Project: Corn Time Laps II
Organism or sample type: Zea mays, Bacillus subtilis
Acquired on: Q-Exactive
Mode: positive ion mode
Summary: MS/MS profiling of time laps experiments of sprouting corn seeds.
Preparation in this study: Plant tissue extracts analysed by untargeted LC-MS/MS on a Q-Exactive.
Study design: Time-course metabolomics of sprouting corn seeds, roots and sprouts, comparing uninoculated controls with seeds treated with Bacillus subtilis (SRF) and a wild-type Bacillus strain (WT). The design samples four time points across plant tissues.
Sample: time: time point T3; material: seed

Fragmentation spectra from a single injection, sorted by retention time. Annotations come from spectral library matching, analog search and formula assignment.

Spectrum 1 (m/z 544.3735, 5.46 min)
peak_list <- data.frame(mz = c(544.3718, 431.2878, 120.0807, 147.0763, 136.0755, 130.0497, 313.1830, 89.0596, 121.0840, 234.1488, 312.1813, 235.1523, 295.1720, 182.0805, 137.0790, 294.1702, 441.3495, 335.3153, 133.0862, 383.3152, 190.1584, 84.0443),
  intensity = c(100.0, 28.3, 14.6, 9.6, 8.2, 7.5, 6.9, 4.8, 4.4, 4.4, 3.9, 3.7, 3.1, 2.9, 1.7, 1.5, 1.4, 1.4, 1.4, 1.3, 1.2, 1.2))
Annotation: Ion C29H51N3NaO5+, likely [M+Na]+ of C29H51N3O5; structure open.
Assigned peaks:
  84.0443 = C4H6NO+
  120.0807 = C8H10N+
  130.0497 = C5H8NO3+
  136.0755 = C8H10NO+
  147.0763 = C5H11N2O3+
  182.0805 = C9H12NO3+
  190.1584 = C13H20N+
  234.1488 = C14H20NO2+
  294.1702 = C16H24NO4+
  312.1813 = C16H26NO5+
  431.2878 = C23H40N2NaO4+
  441.3495 = C28H45N2O2+
  544.3718 = C29H51N3NaO5+ (precursor)

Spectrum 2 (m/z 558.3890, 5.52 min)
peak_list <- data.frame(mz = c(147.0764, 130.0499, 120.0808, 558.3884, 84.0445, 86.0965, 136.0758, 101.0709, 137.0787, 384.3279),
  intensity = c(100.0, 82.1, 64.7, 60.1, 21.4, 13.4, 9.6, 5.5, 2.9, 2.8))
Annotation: Ion formula C32H52N3O5+; adduct and structure open. Class: Carboxylic acids and derivatives.
Assigned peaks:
  84.0445 = C4H6NO+
  86.0965 = C5H12N+
  101.0709 = C4H9N2O+
  120.0808 = C8H10N+
  130.0499 = C5H8NO3+
  136.0758 = C8H10NO+
  147.0764 = C5H11N2O3+
  558.3884 = C32H52N3O5+ (precursor)

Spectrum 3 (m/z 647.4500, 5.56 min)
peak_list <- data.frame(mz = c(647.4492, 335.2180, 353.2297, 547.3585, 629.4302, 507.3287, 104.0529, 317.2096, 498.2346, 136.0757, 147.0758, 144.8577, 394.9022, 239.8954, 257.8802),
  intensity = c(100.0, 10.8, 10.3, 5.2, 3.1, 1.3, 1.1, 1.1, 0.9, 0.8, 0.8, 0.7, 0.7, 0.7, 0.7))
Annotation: Ion formula C36H64NaO8+; adduct and structure open.
Assigned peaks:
  335.2180 = C18H32NaO4+
  353.2297 = C18H34NaO5+
  547.3585 = C30H52NaO7+
  647.4492 = C36H64NaO8+ (precursor)

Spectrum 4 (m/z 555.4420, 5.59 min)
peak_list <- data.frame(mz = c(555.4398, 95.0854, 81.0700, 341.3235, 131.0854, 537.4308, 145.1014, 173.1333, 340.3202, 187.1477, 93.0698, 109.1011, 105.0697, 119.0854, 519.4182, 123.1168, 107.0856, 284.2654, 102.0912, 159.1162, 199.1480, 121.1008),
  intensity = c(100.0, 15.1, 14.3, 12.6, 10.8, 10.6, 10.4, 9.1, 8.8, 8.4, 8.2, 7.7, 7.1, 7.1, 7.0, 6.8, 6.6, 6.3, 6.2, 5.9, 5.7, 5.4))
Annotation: Ion formula C36H59O4+; adduct and structure open.
Assigned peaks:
  81.0700 = C6H9+
  93.0698 = C7H9+
  95.0854 = C7H11+
  105.0697 = C8H9+
  107.0856 = C8H11+
  109.1011 = C8H13+
  119.0854 = C9H11+
  121.1008 = C9H13+
  123.1168 = C9H15+
  131.0854 = C10H11+
  145.1014 = C11H13+
  159.1162 = C12H15+
  173.1333 = C13H17+
  187.1477 = C14H19+
  199.1480 = C15H19+
  519.4182 = C36H55O2+ (loss of 2 H2O)
  537.4308 = C36H57O3+ (loss of H2O)
  555.4398 = C36H59O4+ (precursor)

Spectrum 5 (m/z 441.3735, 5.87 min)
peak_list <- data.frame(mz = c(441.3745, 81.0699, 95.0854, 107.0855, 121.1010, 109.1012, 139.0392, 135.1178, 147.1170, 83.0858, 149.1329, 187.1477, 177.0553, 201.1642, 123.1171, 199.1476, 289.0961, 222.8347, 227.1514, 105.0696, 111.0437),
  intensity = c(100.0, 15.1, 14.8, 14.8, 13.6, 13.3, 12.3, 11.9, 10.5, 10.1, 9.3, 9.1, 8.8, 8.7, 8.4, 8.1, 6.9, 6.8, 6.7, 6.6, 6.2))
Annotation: Ion formula C30H49O2+; adduct and structure open.
Assigned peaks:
  81.0699 = C6H9+
  83.0858 = C6H11+
  95.0854 = C7H11+
  105.0696 = C8H9+
  107.0855 = C8H11+
  109.1012 = C8H13+
  111.0437 = C6H7O2+
  121.1010 = C9H13+
  123.1171 = C9H15+
  147.1170 = C11H15+
  149.1329 = C11H17+
  187.1477 = C14H19+
  199.1476 = C15H19+
  201.1642 = C15H21+
  441.3745 = C30H49O2+ (precursor)
Chance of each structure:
  Ganodermadiol, CC(=CCCC(C)C1CCC2(C)C3=CCC4C(C)(CCC(O)C4(C)C)C3=CCC12C)CO as [M+H]+, p=0.25
  Protopanaxatriol, CC(C)=CCCC(C)(O)C1CCC2(C)C1C(O)CC1C3(C)CCC(O)C(C)(C)C3C(O)CC12C as [M+H-2H2O]+, p=0.04
  4,4-dimethyl-14a-formyl-5a-cholesta-8,24-dien-3b-ol, CC(C)=CCCC(C)C1CCC2(C=O)C3=C(CCC12C)C1(C)CCC(O)C(C)(C)C1CC3 as [M+H]+, p=0.03
  something else, p=0.68

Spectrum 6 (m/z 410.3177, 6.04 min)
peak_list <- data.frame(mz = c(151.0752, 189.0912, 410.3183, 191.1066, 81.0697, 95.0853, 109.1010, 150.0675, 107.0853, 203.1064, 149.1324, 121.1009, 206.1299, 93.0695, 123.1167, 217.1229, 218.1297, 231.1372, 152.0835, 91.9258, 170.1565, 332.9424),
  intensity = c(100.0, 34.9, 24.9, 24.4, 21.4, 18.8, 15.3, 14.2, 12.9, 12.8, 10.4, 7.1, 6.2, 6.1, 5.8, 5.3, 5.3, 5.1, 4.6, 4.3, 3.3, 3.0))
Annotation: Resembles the [M]+ spectrum of delta-Tocotrienol (CC(C)=CCCC(C)=CCCC(C)=CCCC1(C)CCc2cc(O)cc(C)c2O1, m/z 396.3023); the precursor differs by +CH2. Ion formula C28H42O2+. Probably one more CH2 (methylated form or homolog); the site is not known. Treat the relationship as a lead only.
Assigned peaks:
  81.0697 = C6H9+
  93.0695 = C7H9+
  95.0853 = C7H11+
  107.0853 = C8H11+
  109.1010 = C8H13+
  121.1009 = C9H13+
  123.1167 = C9H15+
  149.1324 = C11H17+
  151.0752 = C9H11O2+
  189.0912 = C12H13O2+
  191.1066 = C12H15O2+
  203.1064 = C13H15O2+
  217.1229 = C14H17O2+
  410.3183 = C28H42O2+ (precursor)

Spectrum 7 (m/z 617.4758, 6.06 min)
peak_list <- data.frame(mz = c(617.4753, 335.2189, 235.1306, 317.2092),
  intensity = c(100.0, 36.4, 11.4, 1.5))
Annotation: Ion C36H66NaO6+, likely [M+Na]+ of C36H66O6; structure open. Class: Fatty Acyls.
Assigned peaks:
  235.1306 = C12H20NaO3+
  317.2092 = C18H30NaO3+
  335.2189 = C18H32NaO4+
  617.4753 = C36H66NaO6+ (precursor)

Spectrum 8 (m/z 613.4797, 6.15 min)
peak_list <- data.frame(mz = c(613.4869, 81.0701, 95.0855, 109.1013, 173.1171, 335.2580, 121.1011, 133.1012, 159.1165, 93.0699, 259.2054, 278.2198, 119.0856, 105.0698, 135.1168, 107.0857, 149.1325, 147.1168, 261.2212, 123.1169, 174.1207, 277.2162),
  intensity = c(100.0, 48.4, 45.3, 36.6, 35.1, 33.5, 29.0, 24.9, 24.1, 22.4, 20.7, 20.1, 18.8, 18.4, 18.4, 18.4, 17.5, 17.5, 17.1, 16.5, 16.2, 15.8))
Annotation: C39H64O5, [M+H]+: DG 18:3_18:3 or an isomer (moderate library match). Belongs to diacylglycerol.
Assigned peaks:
  81.0701 = C6H9+
  93.0699 = C7H9+
  95.0855 = C7H11+
  105.0698 = C8H9+
  107.0857 = C8H11+
  109.1013 = C8H13+
  119.0856 = C9H11+
  121.1011 = C9H13+
  123.1169 = C9H15+
  133.1012 = C10H13+
  135.1168 = C10H15+
  147.1168 = C11H15+
  149.1325 = C11H17+
  159.1165 = C12H15+
  259.2054 = C18H27O+
  261.2212 = C18H29O+
  613.4869 = C39H65O5+ (precursor)

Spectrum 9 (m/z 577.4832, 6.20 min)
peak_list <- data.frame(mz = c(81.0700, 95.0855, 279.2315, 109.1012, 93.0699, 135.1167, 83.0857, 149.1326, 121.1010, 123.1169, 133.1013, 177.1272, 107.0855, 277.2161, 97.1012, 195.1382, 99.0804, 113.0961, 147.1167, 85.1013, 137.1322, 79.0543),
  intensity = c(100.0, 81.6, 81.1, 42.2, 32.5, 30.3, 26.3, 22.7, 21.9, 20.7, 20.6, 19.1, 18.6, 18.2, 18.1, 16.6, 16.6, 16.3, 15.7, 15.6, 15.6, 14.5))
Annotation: Best ion formula, uncertain: C36H65O5+.
Assigned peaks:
  79.0543 = C6H7+
  81.0700 = C6H9+
  83.0857 = C6H11+
  85.1013 = C6H13+
  93.0699 = C7H9+
  95.0855 = C7H11+
  97.1012 = C7H13+
  99.0804 = C6H11O+
  107.0855 = C8H11+
  109.1012 = C8H13+
  113.0961 = C7H13O+
  121.1010 = C9H13+
  123.1169 = C9H15+
  133.1013 = C10H13+
  135.1167 = C10H15+
  137.1322 = C10H17+
  147.1167 = C11H15+
  149.1326 = C11H17+
  177.1272 = C12H17O+
  195.1382 = C12H19O2+
  277.2161 = C18H29O2+
  279.2315 = C18H31O2+

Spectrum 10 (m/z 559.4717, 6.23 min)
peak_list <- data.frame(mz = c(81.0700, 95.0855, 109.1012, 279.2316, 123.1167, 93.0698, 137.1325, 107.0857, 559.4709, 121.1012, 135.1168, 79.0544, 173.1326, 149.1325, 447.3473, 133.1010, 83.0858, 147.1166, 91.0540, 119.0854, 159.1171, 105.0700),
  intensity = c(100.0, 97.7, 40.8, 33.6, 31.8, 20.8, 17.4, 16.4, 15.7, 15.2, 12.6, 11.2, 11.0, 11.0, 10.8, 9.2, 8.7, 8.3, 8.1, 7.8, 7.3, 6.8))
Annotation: Best ion formula, uncertain: C36H63O4+.
Assigned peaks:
  79.0544 = C6H7+
  81.0700 = C6H9+
  83.0858 = C6H11+
  91.0540 = C7H7+
  93.0698 = C7H9+
  95.0855 = C7H11+
  105.0700 = C8H9+
  107.0857 = C8H11+
  109.1012 = C8H13+
  119.0854 = C9H11+
  121.1012 = C9H13+
  123.1167 = C9H15+
  133.1010 = C10H13+
  135.1168 = C10H15+
  137.1325 = C10H17+
  147.1166 = C11H15+
  149.1325 = C11H17+
  159.1171 = C12H15+
  173.1326 = C13H17+
  279.2316 = C18H31O2+
  447.3473 = C28H47O4+
  559.4709 = C36H63O4+ (precursor)

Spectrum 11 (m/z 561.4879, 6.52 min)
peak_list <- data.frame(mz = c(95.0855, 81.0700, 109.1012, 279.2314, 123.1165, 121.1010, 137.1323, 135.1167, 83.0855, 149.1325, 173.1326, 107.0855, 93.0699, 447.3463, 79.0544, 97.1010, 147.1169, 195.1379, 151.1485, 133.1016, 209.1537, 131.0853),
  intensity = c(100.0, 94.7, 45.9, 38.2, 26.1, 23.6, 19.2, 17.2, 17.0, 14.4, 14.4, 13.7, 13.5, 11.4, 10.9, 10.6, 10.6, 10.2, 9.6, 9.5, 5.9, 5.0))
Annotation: Ion formula C36H65O4+; adduct and structure open.
Assigned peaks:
  79.0544 = C6H7+
  81.0700 = C6H9+
  83.0855 = C6H11+
  93.0699 = C7H9+
  95.0855 = C7H11+
  97.1010 = C7H13+
  107.0855 = C8H11+
  109.1012 = C8H13+
  121.1010 = C9H13+
  123.1165 = C9H15+
  131.0853 = C10H11+
  133.1016 = C10H13+
  135.1167 = C10H15+
  137.1323 = C10H17+
  147.1169 = C11H15+
  149.1325 = C11H17+
  151.1485 = C11H19+
  173.1326 = C13H17+
  195.1379 = C12H19O2+
  209.1537 = C13H21O2+
  279.2314 = C18H31O2+
  447.3463 = C28H47O4+

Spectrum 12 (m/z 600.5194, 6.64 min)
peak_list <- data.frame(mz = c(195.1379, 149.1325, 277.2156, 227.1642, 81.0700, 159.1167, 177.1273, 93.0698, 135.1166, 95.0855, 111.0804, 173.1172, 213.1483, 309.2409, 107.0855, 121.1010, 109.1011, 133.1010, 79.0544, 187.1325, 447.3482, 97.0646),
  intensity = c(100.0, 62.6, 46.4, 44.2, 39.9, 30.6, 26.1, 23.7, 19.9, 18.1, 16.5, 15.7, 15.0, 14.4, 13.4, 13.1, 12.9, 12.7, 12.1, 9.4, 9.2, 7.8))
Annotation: Best ion formula, uncertain: C35H70NO6+.
Assigned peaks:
  79.0544 = C6H7+
  81.0700 = C6H9+
  93.0698 = C7H9+
  95.0855 = C7H11+
  97.0646 = C6H9O+
  107.0855 = C8H11+
  109.1011 = C8H13+
  111.0804 = C7H11O+
  121.1010 = C9H13+
  133.1010 = C10H13+
  135.1166 = C10H15+
  149.1325 = C11H17+
  159.1167 = C12H15+
  173.1172 = C9H17O3+
  177.1273 = C12H17O+
  187.1325 = C10H19O3+
  195.1379 = C12H19O2+
  213.1483 = C12H21O3+
  227.1642 = C13H23O3+
  277.2156 = C18H29O2+
  309.2409 = C19H33O3+

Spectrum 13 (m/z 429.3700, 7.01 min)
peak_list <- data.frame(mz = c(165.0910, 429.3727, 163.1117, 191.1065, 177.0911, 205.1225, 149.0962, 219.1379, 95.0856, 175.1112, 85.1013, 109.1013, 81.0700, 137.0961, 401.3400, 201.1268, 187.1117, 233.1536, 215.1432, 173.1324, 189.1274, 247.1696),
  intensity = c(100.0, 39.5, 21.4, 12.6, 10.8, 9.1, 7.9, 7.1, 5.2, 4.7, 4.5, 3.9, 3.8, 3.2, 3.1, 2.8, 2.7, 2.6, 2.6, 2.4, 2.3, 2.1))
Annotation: Ion formula C29H49O2+; adduct and structure open. Class: Prenol lipids.
Assigned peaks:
  85.1013 = C6H13+
  95.0856 = C7H11+
  149.0962 = C10H13O+
  163.1117 = C11H15O+
  165.0910 = C10H13O2+
  175.1112 = C12H15O+
  177.0911 = C11H13O2+
  191.1065 = C12H15O2+
  205.1225 = C13H17O2+
  219.1379 = C14H19O2+
  429.3727 = C29H49O2+ (precursor)
Chance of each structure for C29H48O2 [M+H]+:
  Cc1c(C)c2c(c(C)c1O)CCC(C)(C=CCC(C)CCCC(C)CCCC(C)C)O2, p=0.26
  something else, p=0.74

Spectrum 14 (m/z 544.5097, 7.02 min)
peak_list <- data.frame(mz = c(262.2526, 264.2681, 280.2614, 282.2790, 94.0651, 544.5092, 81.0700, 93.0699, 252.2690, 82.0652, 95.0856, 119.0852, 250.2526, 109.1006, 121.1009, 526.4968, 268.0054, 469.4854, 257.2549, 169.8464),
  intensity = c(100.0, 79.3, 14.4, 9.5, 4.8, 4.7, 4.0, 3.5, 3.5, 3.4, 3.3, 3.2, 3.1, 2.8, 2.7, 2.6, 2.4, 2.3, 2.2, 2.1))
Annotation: Level 3: Cer 36:3;O2 | C36H67NO3 | [M+H-H2O]+. Sum composition; the individual chains are not resolved.
Assigned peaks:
  81.0700 = C6H9+
  94.0651 = C6H8N+
  262.2526 = C18H32N+
  264.2681 = C18H34N+
  282.2790 = C18H36NO+
  544.5092 = C36H66NO2+ (precursor)
